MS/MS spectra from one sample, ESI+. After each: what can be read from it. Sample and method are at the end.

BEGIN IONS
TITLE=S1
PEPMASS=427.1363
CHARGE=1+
58.0657 2
67.0546 2 C5H7+
81.0702 6 C6H9+
93.0694 1 C7H9+
95.0495 1 C6H7O+
95.0858 2 C7H11+
99.0439 4 C5H7O2+
102.0914 7
123.1168 9 C9H15+
125.0963 2 C8H13O+
143.0944 2
145.0494 2 C6H9O4+
171.0595 2
184.1347 2
202.1076 6
216.1231 2
230.0548 27 C11H11NaO4+•
231.0597 2
232.0712 3 C11H13NaO4+•
232.9281 7
235.7281 2
250.9388 3
301.8048 2
336.8528 2
362.8888 2
383.0136 2
408.7578 2
427.1367 100 C21H24NaO8+ (precursor)
END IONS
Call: C21H24NaO8+; most likely C21H24O8 as [M+Na]+. No structure assigned. (p = 0.98). Observed at 2.5 min.

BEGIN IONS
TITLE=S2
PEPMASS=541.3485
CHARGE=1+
58.0657 46 C3H8N+
73.8874 2
81.0700 12 C6H9+
84.0811 15 C5H10N+
117.0117 3
123.1169 28 C9H15+
140.1434 60 C9H18N+
145.0498 16 C6H9O4+
202.1074 100 C9H16NO4+
203.1100 6
216.9740 3
284.1855 6 C15H26NO4+
341.2440 19 C18H33N2O4+
417.1021 4
434.3102 5 C22H44NO7+
541.3492 51 C28H49N2O8+ (precursor)
END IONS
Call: C28H49N2O8+; most likely C28H48N2O8 as [M+H]+. No structure assigned. (p = 0.90). Observed at 1.7 min.
Possible structures for C28H48N2O8 [M+H]+ (probability): CC1(C)CC(OC(=O)CCC(=O)OCCOC(=O)CCC(=O)OC2CC(C)(C)NC(C)(C)C2)CC(C)(C)N1 (in silico) 0.16; other 0.84

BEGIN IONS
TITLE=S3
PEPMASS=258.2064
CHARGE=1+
57.0705 2
62.0604 8 C2H8NO+
81.0700 8 C6H9+
84.0810 2
95.0495 2
95.0855 2
102.0914 100 C5H12NO+
103.0948 6
107.0854 1
111.0805 1
123.0805 2
123.1168 30 C9H15+
124.1203 2
128.1069 1
130.0571 1
139.0752 2
141.0923 1
143.0938 2
183.0996 2
185.0827 1
199.0280 1
202.1075 2
217.0372 1
217.9599 1
222.1169 1
223.0972 2
224.9023 1
258.2062 68 C14H28NO3+ (precursor)
END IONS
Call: C14H28NO3+; most likely C14H27NO3 as [M+H]+. No structure assigned. (p = 0.75). Observed at 1.6 min.
Possible structures for C14H27NO3 [M+H]+ (probability): CCC(=O)OC1CC(C)(C)N(CCO)C(C)(C)C1 (in silico) 0.06; CCOC(=O)C1CC(C)(C)N(CCO)C(C)(C)C1 0.06; other 0.88

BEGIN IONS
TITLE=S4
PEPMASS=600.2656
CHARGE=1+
79.8749 1
84.0811 3
96.0724 1
102.0914 25
123.1169 5 C9H15+
184.1703 2
189.0913 2
202.1087 2
205.0476 2
216.1231 3
221.1179 1
249.1122 100 C14H17O4+
250.1158 13
251.1277 2
281.2735 1
358.3649 1
386.8176 1
END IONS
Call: Composition C28H42NO13+; not identified further. Class: Lignan glycosides. (p = 1.00). Observed at 2.0 min.

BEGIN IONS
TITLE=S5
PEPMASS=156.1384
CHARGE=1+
55.0547 4
56.9653 5
57.0704 18 C4H9+
58.0737 1
67.0546 3
72.0811 100 C4H10N+
72.9374 8
73.0844 5
74.9380 2
81.0700 2
83.0856 1
90.9476 3
93.0699 2
95.0492 2
95.0855 2
97.0285 1
97.0648 4
97.9915 2
109.1012 2
111.0803 2
113.9637 17
115.9640 7
131.9742 6
133.9745 2
139.0754 1
END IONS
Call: Composition C9H18NO+; not identified further. (p = 1.00). Observed at 2.5 min.

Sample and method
MS platform: Q Exactive
Sample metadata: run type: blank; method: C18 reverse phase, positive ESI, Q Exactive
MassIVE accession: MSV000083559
